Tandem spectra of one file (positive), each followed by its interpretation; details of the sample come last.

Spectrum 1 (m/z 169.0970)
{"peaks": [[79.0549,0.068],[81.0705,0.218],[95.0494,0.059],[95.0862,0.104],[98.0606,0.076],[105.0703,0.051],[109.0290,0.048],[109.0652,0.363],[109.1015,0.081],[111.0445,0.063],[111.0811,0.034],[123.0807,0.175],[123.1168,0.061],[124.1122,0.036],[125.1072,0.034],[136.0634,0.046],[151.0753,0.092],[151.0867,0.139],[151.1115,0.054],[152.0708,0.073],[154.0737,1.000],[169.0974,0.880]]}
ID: Likely formula C8H12N2O2 ([M+H]+, ion C8H13N2O2+). Retention 14.3 min.
Annotated peaks: m/z 79.0549 C6H7+; m/z 81.0705 C6H9+; m/z 95.0494 C6H7O+; m/z 95.0862 C7H11+; m/z 98.0606 C5H8NO+; m/z 109.0290 C6H5O2+; m/z 109.0652 C7H9O+; m/z 111.0445 C6H7O2+; m/z 151.0867 C8H11N2O+; m/z 152.0708 C8H10NO2+; m/z 154.0737 C7H10N2O2+•; m/z 169.0974 C8H13N2O2+ (precursor)

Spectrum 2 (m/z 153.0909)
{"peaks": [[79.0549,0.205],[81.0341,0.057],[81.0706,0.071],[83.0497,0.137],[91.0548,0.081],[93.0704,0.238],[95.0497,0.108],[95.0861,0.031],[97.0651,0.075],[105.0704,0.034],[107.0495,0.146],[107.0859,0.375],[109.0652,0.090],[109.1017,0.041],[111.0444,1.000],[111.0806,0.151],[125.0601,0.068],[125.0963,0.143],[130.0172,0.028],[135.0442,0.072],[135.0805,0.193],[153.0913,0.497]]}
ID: Likely formula C9H12O2 ([M+H]+, ion C9H13O2+). Retention 14.3 min.
Structure candidates for C9H12O2 [M+H]+, most likely first: 7% 2-Isopropyl-1,4-benzenediol, CC(C)c1cc(O)ccc1O; 7% 4-butylcyclopent-4-ene-1,3-dione, CCCCC1=CC(=O)CC1=O; 5% 3-butylidene-5-methylfuran-2-one, CCCC=C1C=C(C)OC1=O; 81% something else
Annotated peaks: m/z 79.0549 C6H7+; m/z 81.0341 C5H5O+; m/z 81.0706 C6H9+; m/z 83.0497 C5H7O+; m/z 91.0548 C7H7+; m/z 93.0704 C7H9+; m/z 95.0497 C6H7O+; m/z 97.0651 C6H9O+; m/z 107.0495 C7H7O+; m/z 107.0859 C8H11+; m/z 109.0652 C7H9O+; m/z 109.1017 C8H13+; m/z 111.0444 C6H7O2+; m/z 111.0806 C7H11O+; m/z 125.0601 C7H9O2+; m/z 125.0963 C8H13O+; m/z 153.0913 C9H13O2+ (precursor)

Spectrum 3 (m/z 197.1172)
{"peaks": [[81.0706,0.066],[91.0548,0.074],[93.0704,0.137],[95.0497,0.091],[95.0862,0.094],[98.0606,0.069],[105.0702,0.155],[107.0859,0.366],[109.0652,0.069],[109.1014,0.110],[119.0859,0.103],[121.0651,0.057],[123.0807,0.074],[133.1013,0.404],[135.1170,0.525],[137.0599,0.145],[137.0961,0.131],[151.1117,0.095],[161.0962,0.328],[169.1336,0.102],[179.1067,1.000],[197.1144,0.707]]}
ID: Neutral formula C11H16O3 ([M+H]+); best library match Loliolide, SMILES CC1(C)CC(O)CC2(C)OC(=O)C=C12. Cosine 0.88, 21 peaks. Retention 14.3 min.
Annotated peaks: m/z 81.0706 C6H9+; m/z 91.0548 C7H7+; m/z 93.0704 C7H9+; m/z 95.0497 C6H7O+; m/z 95.0862 C7H11+; m/z 105.0702 C8H9+; m/z 107.0859 C8H11+; m/z 109.0652 C7H9O+; m/z 109.1014 C8H13+; m/z 119.0859 C9H11+; m/z 121.0651 C8H9O+; m/z 135.1170 C10H15+; m/z 137.0599 C8H9O2+; m/z 137.0961 C9H13O+; m/z 151.1117 C10H15O+; m/z 161.0962 C11H13O+; m/z 179.1067 C11H15O2+

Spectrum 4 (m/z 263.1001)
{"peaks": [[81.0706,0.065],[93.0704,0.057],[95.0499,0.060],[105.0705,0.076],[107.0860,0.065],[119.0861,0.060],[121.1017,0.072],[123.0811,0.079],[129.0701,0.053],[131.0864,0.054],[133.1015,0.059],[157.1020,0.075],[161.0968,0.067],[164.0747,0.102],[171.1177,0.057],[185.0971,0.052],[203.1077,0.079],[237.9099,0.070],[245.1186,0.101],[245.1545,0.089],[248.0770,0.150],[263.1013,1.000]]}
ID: Likely formula C11H16N2O4 ([M+Na]+, ion C11H16N2NaO4+). This ion alone may not settle the call. Retention 14.3 min.
Annotated peaks: m/z 81.0706 C6H9+; m/z 93.0704 C7H9+; m/z 95.0499 C6H7O+; m/z 105.0705 C8H9+; m/z 107.0860 C8H11+; m/z 119.0861 C9H11+; m/z 129.0701 C10H9+; m/z 248.0770 C10H13N2NaO4+•; m/z 263.1013 C11H16N2NaO4+ (precursor)

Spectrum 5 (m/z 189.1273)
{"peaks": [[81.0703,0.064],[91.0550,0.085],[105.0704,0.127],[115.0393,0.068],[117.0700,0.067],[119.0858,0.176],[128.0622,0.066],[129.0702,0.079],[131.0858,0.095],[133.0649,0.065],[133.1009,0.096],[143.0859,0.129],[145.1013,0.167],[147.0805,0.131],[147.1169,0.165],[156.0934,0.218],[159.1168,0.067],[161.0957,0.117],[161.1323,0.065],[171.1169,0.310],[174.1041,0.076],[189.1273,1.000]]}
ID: Ion formula C13H17O+; adduct and structure open. Retention 14.3 min.
Annotated peaks: m/z 81.0703 C6H9+; m/z 91.0550 C7H7+; m/z 105.0704 C8H9+; m/z 117.0700 C9H9+; m/z 119.0858 C9H11+; m/z 128.0622 C10H8+•; m/z 129.0702 C10H9+; m/z 133.0649 C9H9O+; m/z 143.0859 C11H11+; m/z 147.0805 C10H11O+; m/z 147.1169 C11H15+; m/z 156.0934 C12H12+•; m/z 159.1168 C12H15+; m/z 161.0957 C11H13O+; m/z 161.1323 C12H17+; m/z 171.1169 C13H15+; m/z 174.1041 C12H14O+•; m/z 189.1273 C13H17O+ (precursor)

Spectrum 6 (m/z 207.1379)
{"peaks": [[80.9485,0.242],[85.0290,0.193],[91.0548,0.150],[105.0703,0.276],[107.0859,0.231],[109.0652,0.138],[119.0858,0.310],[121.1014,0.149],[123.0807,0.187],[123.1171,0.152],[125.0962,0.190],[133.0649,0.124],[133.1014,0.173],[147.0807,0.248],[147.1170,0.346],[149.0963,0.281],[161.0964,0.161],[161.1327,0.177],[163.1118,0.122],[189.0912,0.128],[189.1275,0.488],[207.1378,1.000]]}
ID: Likely formula C13H18O2 ([M+H]+, ion C13H19O2+). Retention 14.4 min.
Annotated peaks: m/z 85.0290 C4H5O2+; m/z 91.0548 C7H7+; m/z 105.0703 C8H9+; m/z 107.0859 C8H11+; m/z 109.0652 C7H9O+; m/z 119.0858 C9H11+; m/z 123.1171 C9H15+; m/z 125.0962 C8H13O+; m/z 133.0649 C9H9O+; m/z 147.0807 C10H11O+; m/z 147.1170 C11H15+; m/z 149.0963 C10H13O+; m/z 161.0964 C11H13O+; m/z 161.1327 C12H17+; m/z 163.1118 C11H15O+; m/z 189.1275 C13H17O+; m/z 207.1378 C13H19O2+ (precursor)

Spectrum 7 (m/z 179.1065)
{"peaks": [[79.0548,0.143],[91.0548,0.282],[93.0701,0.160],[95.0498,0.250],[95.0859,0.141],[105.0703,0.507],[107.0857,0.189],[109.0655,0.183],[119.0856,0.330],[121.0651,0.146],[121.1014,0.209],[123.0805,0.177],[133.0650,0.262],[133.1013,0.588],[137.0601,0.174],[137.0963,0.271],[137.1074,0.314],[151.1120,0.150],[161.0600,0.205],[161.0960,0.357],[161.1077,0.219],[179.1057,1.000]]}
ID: Ion formula C11H15O2+; adduct and structure open. Retention 14.4 min.
Annotated peaks: m/z 79.0548 C6H7+; m/z 91.0548 C7H7+; m/z 93.0701 C7H9+; m/z 95.0498 C6H7O+; m/z 95.0859 C7H11+; m/z 105.0703 C8H9+; m/z 107.0857 C8H11+; m/z 109.0655 C7H9O+; m/z 119.0856 C9H11+; m/z 121.0651 C8H9O+; m/z 133.0650 C9H9O+; m/z 137.0601 C8H9O2+; m/z 137.0963 C9H13O+; m/z 151.1120 C10H15O+; m/z 161.0960 C11H13O+; m/z 179.1057 C11H15O2+ (precursor)

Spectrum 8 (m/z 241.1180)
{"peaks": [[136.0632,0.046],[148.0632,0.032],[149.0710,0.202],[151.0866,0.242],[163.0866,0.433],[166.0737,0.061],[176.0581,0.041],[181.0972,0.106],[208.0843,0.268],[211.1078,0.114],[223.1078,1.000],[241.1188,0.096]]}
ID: Likely formula C11H16N2O4 ([M+H]+, ion C11H17N2O4+). Retention 14.4 min.
Annotated peaks: m/z 149.0710 C8H9N2O+; m/z 151.0866 C8H11N2O+; m/z 163.0866 C9H11N2O+; m/z 181.0972 C9H13N2O2+; m/z 208.0843 C10H12N2O3+•; m/z 211.1078 C10H15N2O3+; m/z 223.1078 C11H15N2O3+; m/z 241.1188 C11H17N2O4+ (precursor)

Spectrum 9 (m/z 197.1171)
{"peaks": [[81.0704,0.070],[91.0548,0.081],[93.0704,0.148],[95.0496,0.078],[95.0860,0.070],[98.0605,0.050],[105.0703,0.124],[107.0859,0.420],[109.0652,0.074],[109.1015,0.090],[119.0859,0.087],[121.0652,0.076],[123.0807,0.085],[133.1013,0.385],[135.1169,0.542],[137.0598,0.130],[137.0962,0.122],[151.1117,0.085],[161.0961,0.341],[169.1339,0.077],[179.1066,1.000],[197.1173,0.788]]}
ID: Level 2: Loliolide | C11H16O3 | [M+H]+ | CC1(C)CC(O)CC2(C)OC(=O)C=C12 Isomers are not excluded. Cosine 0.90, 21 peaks. Retention 14.4 min.
Annotated peaks: m/z 81.0704 C6H9+; m/z 91.0548 C7H7+; m/z 93.0704 C7H9+; m/z 95.0496 C6H7O+; m/z 95.0860 C7H11+; m/z 105.0703 C8H9+; m/z 107.0859 C8H11+; m/z 109.0652 C7H9O+; m/z 109.1015 C8H13+; m/z 119.0859 C9H11+; m/z 121.0652 C8H9O+; m/z 135.1169 C10H15+; m/z 137.0598 C8H9O2+; m/z 137.0962 C9H13O+; m/z 151.1117 C10H15O+; m/z 161.0961 C11H13O+; m/z 179.1066 C11H15O2+; m/z 197.1173 C11H17O3+ (precursor)

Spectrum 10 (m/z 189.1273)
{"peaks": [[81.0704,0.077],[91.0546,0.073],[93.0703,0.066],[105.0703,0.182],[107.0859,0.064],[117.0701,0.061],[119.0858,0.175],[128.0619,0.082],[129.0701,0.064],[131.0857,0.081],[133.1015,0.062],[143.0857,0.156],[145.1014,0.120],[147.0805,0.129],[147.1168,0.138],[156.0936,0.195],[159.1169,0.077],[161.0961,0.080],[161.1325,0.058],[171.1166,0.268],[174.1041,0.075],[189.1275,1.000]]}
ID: Ion formula C13H17O+; adduct and structure open. Retention 14.4 min.
Annotated peaks: m/z 81.0704 C6H9+; m/z 91.0546 C7H7+; m/z 93.0703 C7H9+; m/z 105.0703 C8H9+; m/z 107.0859 C8H11+; m/z 117.0701 C9H9+; m/z 119.0858 C9H11+; m/z 128.0619 C10H8+•; m/z 129.0701 C10H9+; m/z 143.0857 C11H11+; m/z 147.0805 C10H11O+; m/z 147.1168 C11H15+; m/z 156.0936 C12H12+•; m/z 159.1169 C12H15+; m/z 161.0961 C11H13O+; m/z 161.1325 C12H17+; m/z 171.1166 C13H15+; m/z 174.1041 C12H14O+•; m/z 189.1275 C13H17O+ (precursor)

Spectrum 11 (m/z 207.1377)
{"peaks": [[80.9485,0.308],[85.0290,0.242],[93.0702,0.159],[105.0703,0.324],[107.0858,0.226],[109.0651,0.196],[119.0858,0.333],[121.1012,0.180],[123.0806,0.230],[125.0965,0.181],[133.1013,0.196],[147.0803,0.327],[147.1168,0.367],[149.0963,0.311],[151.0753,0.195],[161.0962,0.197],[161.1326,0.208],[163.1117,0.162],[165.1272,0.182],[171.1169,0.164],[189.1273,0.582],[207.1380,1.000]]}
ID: Likely formula C13H18O2 ([M+H]+, ion C13H19O2+). Retention 14.4 min.
Structure candidates for C13H18O2 [M+H]+, most likely first: 7% 4-Oxo-b-ionone, CC(=O)C=CC1=C(C)C(=O)CCC1(C)C; 6% CC1=CCC2(O1)C(C)=CC(=O)CC2(C)C; 5% 3,5,5-trimethyl-4-[(E)-3-oxobut-1-enyl]cyclohex-3-en-1-one, CC(=O)C=CC1=C(C)CC(=O)CC1(C)C; 82% something else
Annotated peaks: m/z 85.0290 C4H5O2+; m/z 93.0702 C7H9+; m/z 105.0703 C8H9+; m/z 107.0858 C8H11+; m/z 109.0651 C7H9O+; m/z 119.0858 C9H11+; m/z 125.0965 C8H13O+; m/z 147.0803 C10H11O+; m/z 147.1168 C11H15+; m/z 149.0963 C10H13O+; m/z 151.0753 C9H11O2+; m/z 161.0962 C11H13O+; m/z 161.1326 C12H17+; m/z 163.1117 C11H15O+; m/z 165.1272 C11H17O+; m/z 171.1169 C13H15+; m/z 189.1273 C13H17O+; m/z 207.1380 C13H19O2+ (precursor)

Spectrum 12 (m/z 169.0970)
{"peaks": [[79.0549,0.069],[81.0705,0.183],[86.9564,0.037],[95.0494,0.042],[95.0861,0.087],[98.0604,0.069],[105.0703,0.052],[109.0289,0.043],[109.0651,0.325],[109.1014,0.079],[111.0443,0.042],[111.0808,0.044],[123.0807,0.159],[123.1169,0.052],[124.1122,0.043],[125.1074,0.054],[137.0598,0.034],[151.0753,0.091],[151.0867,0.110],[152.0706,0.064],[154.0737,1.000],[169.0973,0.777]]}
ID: Likely formula C8H12N2O2 ([M+H]+, ion C8H13N2O2+). Retention 14.5 min.
Annotated peaks: m/z 79.0549 C6H7+; m/z 81.0705 C6H9+; m/z 95.0494 C6H7O+; m/z 95.0861 C7H11+; m/z 98.0604 C5H8NO+; m/z 109.0289 C6H5O2+; m/z 109.0651 C7H9O+; m/z 111.0443 C6H7O2+; m/z 111.0808 C7H11O+; m/z 125.1074 C7H13N2+; m/z 151.0867 C8H11N2O+; m/z 152.0706 C8H10NO2+; m/z 154.0737 C7H10N2O2+•; m/z 169.0973 C8H13N2O2+ (precursor)

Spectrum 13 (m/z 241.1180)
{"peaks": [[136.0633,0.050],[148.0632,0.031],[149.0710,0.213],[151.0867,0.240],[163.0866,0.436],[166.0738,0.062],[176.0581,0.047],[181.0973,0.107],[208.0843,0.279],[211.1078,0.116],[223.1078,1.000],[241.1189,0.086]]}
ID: Likely formula C11H16N2O4 ([M+H]+, ion C11H17N2O4+). Retention 14.5 min.
Annotated peaks: m/z 149.0710 C8H9N2O+; m/z 151.0867 C8H11N2O+; m/z 163.0866 C9H11N2O+; m/z 181.0973 C9H13N2O2+; m/z 208.0843 C10H12N2O3+•; m/z 211.1078 C10H15N2O3+; m/z 223.1078 C11H15N2O3+; m/z 241.1189 C11H17N2O4+ (precursor)

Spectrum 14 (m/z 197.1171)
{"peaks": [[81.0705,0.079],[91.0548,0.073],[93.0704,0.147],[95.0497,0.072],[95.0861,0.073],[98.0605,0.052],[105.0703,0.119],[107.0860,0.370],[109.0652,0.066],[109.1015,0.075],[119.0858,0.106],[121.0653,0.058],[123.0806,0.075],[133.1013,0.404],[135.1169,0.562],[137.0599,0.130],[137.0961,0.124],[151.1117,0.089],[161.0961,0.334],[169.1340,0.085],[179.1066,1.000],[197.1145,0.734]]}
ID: Neutral formula C11H16O3 ([M+H]+); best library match Loliolide, SMILES CC1(C)CC(O)CC2(C)OC(=O)C=C12. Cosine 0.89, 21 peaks. Retention 14.5 min.
Annotated peaks: m/z 81.0705 C6H9+; m/z 91.0548 C7H7+; m/z 93.0704 C7H9+; m/z 95.0497 C6H7O+; m/z 95.0861 C7H11+; m/z 105.0703 C8H9+; m/z 107.0860 C8H11+; m/z 109.0652 C7H9O+; m/z 109.1015 C8H13+; m/z 119.0858 C9H11+; m/z 121.0653 C8H9O+; m/z 135.1169 C10H15+; m/z 137.0599 C8H9O2+; m/z 137.0961 C9H13O+; m/z 151.1117 C10H15O+; m/z 161.0961 C11H13O+; m/z 179.1066 C11H15O2+

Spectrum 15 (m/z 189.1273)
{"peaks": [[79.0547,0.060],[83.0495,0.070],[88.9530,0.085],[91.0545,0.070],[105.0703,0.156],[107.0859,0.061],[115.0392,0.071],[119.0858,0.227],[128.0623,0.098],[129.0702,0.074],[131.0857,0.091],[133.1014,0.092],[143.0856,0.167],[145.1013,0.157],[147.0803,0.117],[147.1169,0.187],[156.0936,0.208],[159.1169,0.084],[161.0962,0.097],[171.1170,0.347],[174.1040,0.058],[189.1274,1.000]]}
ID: Ion formula C13H17O+; adduct and structure open. Retention 14.5 min.
Annotated peaks: m/z 79.0547 C6H7+; m/z 83.0495 C5H7O+; m/z 91.0545 C7H7+; m/z 105.0703 C8H9+; m/z 107.0859 C8H11+; m/z 119.0858 C9H11+; m/z 128.0623 C10H8+•; m/z 129.0702 C10H9+; m/z 143.0856 C11H11+; m/z 147.0803 C10H11O+; m/z 147.1169 C11H15+; m/z 156.0936 C12H12+•; m/z 159.1169 C12H15+; m/z 161.0962 C11H13O+; m/z 171.1170 C13H15+; m/z 174.1040 C12H14O+•; m/z 189.1274 C13H17O+ (precursor)

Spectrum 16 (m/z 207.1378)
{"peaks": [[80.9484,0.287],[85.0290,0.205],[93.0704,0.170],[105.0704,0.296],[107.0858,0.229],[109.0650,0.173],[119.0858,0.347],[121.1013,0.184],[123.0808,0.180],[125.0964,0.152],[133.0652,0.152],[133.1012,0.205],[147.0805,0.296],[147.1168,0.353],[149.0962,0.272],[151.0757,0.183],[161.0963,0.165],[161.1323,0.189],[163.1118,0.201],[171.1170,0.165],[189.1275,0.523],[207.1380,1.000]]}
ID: Ion formula C13H19O2+; adduct and structure open. Retention 14.5 min.
Annotated peaks: m/z 85.0290 C4H5O2+; m/z 93.0704 C7H9+; m/z 105.0704 C8H9+; m/z 107.0858 C8H11+; m/z 109.0650 C7H9O+; m/z 119.0858 C9H11+; m/z 125.0964 C8H13O+; m/z 133.0652 C9H9O+; m/z 147.0805 C10H11O+; m/z 147.1168 C11H15+; m/z 149.0962 C10H13O+; m/z 151.0757 C9H11O2+; m/z 161.0963 C11H13O+; m/z 161.1323 C12H17+; m/z 163.1118 C11H15O+; m/z 171.1170 C13H15+; m/z 189.1275 C13H17O+; m/z 207.1380 C13H19O2+ (precursor)

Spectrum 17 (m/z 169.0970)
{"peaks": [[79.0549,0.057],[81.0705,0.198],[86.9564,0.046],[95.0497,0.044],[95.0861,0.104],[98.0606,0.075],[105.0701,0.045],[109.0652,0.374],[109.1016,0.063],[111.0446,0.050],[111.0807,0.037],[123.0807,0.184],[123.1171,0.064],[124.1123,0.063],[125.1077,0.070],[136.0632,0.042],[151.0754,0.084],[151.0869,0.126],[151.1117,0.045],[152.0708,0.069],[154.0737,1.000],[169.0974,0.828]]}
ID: Likely formula C8H12N2O2 ([M+H]+, ion C8H13N2O2+). Retention 14.5 min.
Annotated peaks: m/z 79.0549 C6H7+; m/z 81.0705 C6H9+; m/z 95.0497 C6H7O+; m/z 95.0861 C7H11+; m/z 98.0606 C5H8NO+; m/z 109.0652 C7H9O+; m/z 111.0446 C6H7O2+; m/z 125.1077 C7H13N2+; m/z 151.0869 C8H11N2O+; m/z 152.0708 C8H10NO2+; m/z 154.0737 C7H10N2O2+•; m/z 169.0974 C8H13N2O2+ (precursor)

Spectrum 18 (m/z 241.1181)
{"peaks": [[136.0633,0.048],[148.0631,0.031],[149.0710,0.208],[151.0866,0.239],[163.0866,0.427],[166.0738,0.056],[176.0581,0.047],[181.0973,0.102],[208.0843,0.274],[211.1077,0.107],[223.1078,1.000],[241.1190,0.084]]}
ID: Likely formula C11H16N2O4 ([M+H]+, ion C11H17N2O4+). Retention 14.6 min.
Annotated peaks: m/z 149.0710 C8H9N2O+; m/z 151.0866 C8H11N2O+; m/z 163.0866 C9H11N2O+; m/z 181.0973 C9H13N2O2+; m/z 208.0843 C10H12N2O3+•; m/z 211.1077 C10H15N2O3+; m/z 223.1078 C11H15N2O3+; m/z 241.1190 C11H17N2O4+ (precursor)

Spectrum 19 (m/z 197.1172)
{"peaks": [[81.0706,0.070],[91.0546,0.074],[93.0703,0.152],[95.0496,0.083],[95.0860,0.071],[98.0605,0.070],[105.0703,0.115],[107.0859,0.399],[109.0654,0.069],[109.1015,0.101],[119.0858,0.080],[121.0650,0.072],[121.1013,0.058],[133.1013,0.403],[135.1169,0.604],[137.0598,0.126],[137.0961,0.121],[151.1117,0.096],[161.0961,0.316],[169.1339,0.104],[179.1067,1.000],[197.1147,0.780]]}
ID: Putatively Loliolide (C11H16O3, [M+H]+): CC1(C)CC(O)CC2(C)OC(=O)C=C12. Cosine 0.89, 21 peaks. Retention 14.6 min.
Annotated peaks: m/z 81.0706 C6H9+; m/z 91.0546 C7H7+; m/z 93.0703 C7H9+; m/z 95.0496 C6H7O+; m/z 95.0860 C7H11+; m/z 105.0703 C8H9+; m/z 107.0859 C8H11+; m/z 109.0654 C7H9O+; m/z 109.1015 C8H13+; m/z 119.0858 C9H11+; m/z 121.0650 C8H9O+; m/z 135.1169 C10H15+; m/z 137.0598 C8H9O2+; m/z 137.0961 C9H13O+; m/z 151.1117 C10H15O+; m/z 161.0961 C11H13O+; m/z 179.1067 C11H15O2+

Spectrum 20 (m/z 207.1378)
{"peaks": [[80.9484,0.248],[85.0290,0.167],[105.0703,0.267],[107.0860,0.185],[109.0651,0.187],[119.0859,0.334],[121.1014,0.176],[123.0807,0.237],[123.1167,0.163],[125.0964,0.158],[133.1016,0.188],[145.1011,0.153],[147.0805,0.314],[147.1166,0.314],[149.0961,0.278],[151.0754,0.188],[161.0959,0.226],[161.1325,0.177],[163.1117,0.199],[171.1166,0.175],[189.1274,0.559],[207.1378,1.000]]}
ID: Likely formula C13H18O2 ([M+H]+, ion C13H19O2+). Retention 14.6 min.
Structure candidates for C13H18O2 [M+H]+, most likely first: 7% 4-Oxo-b-ionone, CC(=O)C=CC1=C(C)C(=O)CCC1(C)C; 6% CC1=CCC2(O1)C(C)=CC(=O)CC2(C)C; 5% 3,5,5-trimethyl-4-[(E)-3-oxobut-1-enyl]cyclohex-3-en-1-one, CC(=O)C=CC1=C(C)CC(=O)CC1(C)C; 82% something else
Annotated peaks: m/z 85.0290 C4H5O2+; m/z 105.0703 C8H9+; m/z 107.0860 C8H11+; m/z 109.0651 C7H9O+; m/z 119.0859 C9H11+; m/z 123.1167 C9H15+; m/z 125.0964 C8H13O+; m/z 147.0805 C10H11O+; m/z 147.1166 C11H15+; m/z 149.0961 C10H13O+; m/z 151.0754 C9H11O2+; m/z 161.0959 C11H13O+; m/z 161.1325 C12H17+; m/z 163.1117 C11H15O+; m/z 171.1166 C13H15+; m/z 189.1274 C13H17O+; m/z 207.1378 C13H19O2+ (precursor)

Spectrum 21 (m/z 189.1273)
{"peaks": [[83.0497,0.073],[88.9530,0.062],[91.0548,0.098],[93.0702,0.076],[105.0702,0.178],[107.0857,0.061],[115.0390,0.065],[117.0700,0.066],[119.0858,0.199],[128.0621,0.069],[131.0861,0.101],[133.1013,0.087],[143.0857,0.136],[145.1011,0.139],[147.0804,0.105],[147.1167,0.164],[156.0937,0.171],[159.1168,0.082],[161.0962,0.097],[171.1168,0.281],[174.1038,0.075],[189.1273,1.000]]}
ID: Ion formula C13H17O+; adduct and structure open. Retention 14.6 min.
Annotated peaks: m/z 83.0497 C5H7O+; m/z 91.0548 C7H7+; m/z 93.0702 C7H9+; m/z 105.0702 C8H9+; m/z 107.0857 C8H11+; m/z 117.0700 C9H9+; m/z 119.0858 C9H11+; m/z 128.0621 C10H8+•; m/z 143.0857 C11H11+; m/z 147.0804 C10H11O+; m/z 147.1167 C11H15+; m/z 156.0937 C12H12+•; m/z 159.1168 C12H15+; m/z 161.0962 C11H13O+; m/z 171.1168 C13H15+; m/z 174.1038 C12H14O+•; m/z 189.1273 C13H17O+ (precursor)

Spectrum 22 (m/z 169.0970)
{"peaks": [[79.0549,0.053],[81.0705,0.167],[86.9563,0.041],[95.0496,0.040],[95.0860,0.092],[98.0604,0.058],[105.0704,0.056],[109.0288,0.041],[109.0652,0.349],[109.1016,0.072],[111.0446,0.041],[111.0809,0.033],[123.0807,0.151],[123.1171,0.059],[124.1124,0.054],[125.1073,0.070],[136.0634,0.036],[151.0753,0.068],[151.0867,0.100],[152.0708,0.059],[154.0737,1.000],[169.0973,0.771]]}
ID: Likely formula C8H12N2O2 ([M+H]+, ion C8H13N2O2+). Retention 14.6 min.
Annotated peaks: m/z 79.0549 C6H7+; m/z 81.0705 C6H9+; m/z 95.0496 C6H7O+; m/z 95.0860 C7H11+; m/z 98.0604 C5H8NO+; m/z 109.0288 C6H5O2+; m/z 109.0652 C7H9O+; m/z 111.0446 C6H7O2+; m/z 125.1073 C7H13N2+; m/z 151.0867 C8H11N2O+; m/z 152.0708 C8H10NO2+; m/z 154.0737 C7H10N2O2+•; m/z 169.0973 C8H13N2O2+ (precursor)

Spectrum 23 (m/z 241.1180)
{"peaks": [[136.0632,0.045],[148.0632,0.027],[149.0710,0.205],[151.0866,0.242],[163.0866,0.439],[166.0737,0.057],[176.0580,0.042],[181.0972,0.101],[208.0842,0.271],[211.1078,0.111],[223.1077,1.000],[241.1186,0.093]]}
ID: Likely formula C11H16N2O4 ([M+H]+, ion C11H17N2O4+). Retention 14.6 min.
Annotated peaks: m/z 149.0710 C8H9N2O+; m/z 151.0866 C8H11N2O+; m/z 163.0866 C9H11N2O+; m/z 181.0972 C9H13N2O2+; m/z 208.0842 C10H12N2O3+•; m/z 211.1078 C10H15N2O3+; m/z 223.1077 C11H15N2O3+; m/z 241.1186 C11H17N2O4+ (precursor)

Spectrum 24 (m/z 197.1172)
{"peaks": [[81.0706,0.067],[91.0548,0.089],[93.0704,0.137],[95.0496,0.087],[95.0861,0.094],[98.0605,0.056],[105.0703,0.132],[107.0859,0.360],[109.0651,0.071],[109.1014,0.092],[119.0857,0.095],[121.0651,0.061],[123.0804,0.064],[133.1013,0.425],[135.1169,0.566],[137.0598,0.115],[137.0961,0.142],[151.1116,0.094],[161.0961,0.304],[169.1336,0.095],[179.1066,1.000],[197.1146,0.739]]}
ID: Putatively Loliolide (C11H16O3, [M+H]+): CC1(C)CC(O)CC2(C)OC(=O)C=C12. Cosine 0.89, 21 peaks. Retention 14.7 min.
Annotated peaks: m/z 81.0706 C6H9+; m/z 91.0548 C7H7+; m/z 93.0704 C7H9+; m/z 95.0496 C6H7O+; m/z 95.0861 C7H11+; m/z 105.0703 C8H9+; m/z 107.0859 C8H11+; m/z 109.0651 C7H9O+; m/z 109.1014 C8H13+; m/z 119.0857 C9H11+; m/z 121.0651 C8H9O+; m/z 135.1169 C10H15+; m/z 137.0598 C8H9O2+; m/z 137.0961 C9H13O+; m/z 151.1116 C10H15O+; m/z 161.0961 C11H13O+; m/z 179.1066 C11H15O2+

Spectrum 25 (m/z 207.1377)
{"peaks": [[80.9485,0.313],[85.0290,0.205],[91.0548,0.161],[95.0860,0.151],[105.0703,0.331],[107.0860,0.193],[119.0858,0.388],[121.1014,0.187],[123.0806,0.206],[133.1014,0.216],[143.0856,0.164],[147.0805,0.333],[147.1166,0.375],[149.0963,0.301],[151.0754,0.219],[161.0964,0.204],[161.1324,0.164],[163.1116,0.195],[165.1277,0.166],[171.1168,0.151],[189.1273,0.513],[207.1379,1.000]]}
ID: Ion formula C13H19O2+; adduct and structure open. Retention 14.7 min.
Annotated peaks: m/z 85.0290 C4H5O2+; m/z 91.0548 C7H7+; m/z 95.0860 C7H11+; m/z 105.0703 C8H9+; m/z 107.0860 C8H11+; m/z 119.0858 C9H11+; m/z 143.0856 C11H11+; m/z 147.0805 C10H11O+; m/z 147.1166 C11H15+; m/z 149.0963 C10H13O+; m/z 151.0754 C9H11O2+; m/z 161.0964 C11H13O+; m/z 161.1324 C12H17+; m/z 163.1116 C11H15O+; m/z 165.1277 C11H17O+; m/z 171.1168 C13H15+; m/z 189.1273 C13H17O+; m/z 207.1379 C13H19O2+ (precursor)

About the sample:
Source given for the study: environmental samples
Instrument: Q Exactive
Study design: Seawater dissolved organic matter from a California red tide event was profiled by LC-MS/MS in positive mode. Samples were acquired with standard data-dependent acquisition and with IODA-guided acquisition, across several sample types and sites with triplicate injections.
Material: seawater dissolved organic matter
Method: IODA acquisition, positive mode
Data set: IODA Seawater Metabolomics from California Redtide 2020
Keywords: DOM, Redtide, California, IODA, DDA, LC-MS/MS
